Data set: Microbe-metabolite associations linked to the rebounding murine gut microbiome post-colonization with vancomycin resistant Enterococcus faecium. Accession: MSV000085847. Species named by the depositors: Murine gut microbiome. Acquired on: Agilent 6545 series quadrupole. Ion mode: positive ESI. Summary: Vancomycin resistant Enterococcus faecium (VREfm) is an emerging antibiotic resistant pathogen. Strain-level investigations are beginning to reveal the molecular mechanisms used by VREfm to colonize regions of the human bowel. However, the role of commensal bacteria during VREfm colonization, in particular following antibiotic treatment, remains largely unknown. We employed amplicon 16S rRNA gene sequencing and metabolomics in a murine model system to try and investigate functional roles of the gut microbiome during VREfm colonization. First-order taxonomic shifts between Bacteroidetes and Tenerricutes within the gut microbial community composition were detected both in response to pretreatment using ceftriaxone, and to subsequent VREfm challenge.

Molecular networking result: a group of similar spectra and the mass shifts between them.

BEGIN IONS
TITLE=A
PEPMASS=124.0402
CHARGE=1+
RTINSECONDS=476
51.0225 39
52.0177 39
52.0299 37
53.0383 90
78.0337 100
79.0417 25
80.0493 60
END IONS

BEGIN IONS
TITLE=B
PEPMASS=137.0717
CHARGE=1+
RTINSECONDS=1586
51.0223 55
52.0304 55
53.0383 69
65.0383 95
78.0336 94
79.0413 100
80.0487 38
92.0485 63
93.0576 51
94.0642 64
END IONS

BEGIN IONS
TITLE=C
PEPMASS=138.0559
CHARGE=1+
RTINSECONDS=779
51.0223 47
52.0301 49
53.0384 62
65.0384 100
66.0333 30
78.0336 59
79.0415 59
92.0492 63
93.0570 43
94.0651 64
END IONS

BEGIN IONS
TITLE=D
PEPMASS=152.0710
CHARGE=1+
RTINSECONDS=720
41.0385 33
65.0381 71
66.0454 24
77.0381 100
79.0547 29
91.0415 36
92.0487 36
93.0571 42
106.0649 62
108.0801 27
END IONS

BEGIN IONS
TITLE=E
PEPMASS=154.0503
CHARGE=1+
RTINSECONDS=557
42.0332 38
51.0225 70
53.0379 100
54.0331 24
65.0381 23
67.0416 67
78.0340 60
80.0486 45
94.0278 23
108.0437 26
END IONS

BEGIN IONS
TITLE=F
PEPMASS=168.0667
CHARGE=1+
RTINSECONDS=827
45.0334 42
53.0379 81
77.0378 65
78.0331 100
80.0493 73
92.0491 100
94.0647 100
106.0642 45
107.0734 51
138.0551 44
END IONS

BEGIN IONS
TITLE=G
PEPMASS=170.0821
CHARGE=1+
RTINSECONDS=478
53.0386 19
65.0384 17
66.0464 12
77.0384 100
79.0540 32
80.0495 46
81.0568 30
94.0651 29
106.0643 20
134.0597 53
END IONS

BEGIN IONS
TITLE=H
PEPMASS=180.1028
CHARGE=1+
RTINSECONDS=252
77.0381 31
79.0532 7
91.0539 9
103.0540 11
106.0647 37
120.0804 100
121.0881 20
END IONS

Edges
D to G: +18.0110, +H2O
C to D: +14.0151, +CH2
D to F: +15.9956, +O
D to H: +28.0318, +C2H4
B to C: +0.9842, +O -HN
A to C: +14.0157, +CH2
C to E: +15.9944, +O

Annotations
G: Formula C8H11NO3, ion [M+H]+. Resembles pyridoxine (Cc1ncc(CO)c(CO)c1O) but not peak for peak; possibly an isomer. Belongs to Pyridines and derivatives.
D: C8H10NO2+; most likely C8H9NO2 as [M+H]+. No structure assigned. Likely class: Pyridines and derivatives.
C: The ion is C7H8NO2+. Likely class: Pyridines and derivatives.
F: The ion is C8H10NO3+.
H: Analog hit: 2-Hydroxy-N-phenylpropanamide | CC(O)C(=O)Nc1ccccc1 | [M+H]+ | delta +14.0157 | +CH2. Ion C10H14NO2+, neutral C10H13NO2. Treat the relationship as a lead only.
B: The ion is C7H9N2O+. Likely class: Pyridines and derivatives.
A: C6H5NO2, seen as [M+H]+. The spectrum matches nicotinic acid, O=C(O)c1cccnc1 (MSI level 2). (Pyridines and derivatives)
E: C7H8NO3+; most likely C7H7NO3 as [M+H]+. No structure assigned. Likely class: Pyridines and derivatives.
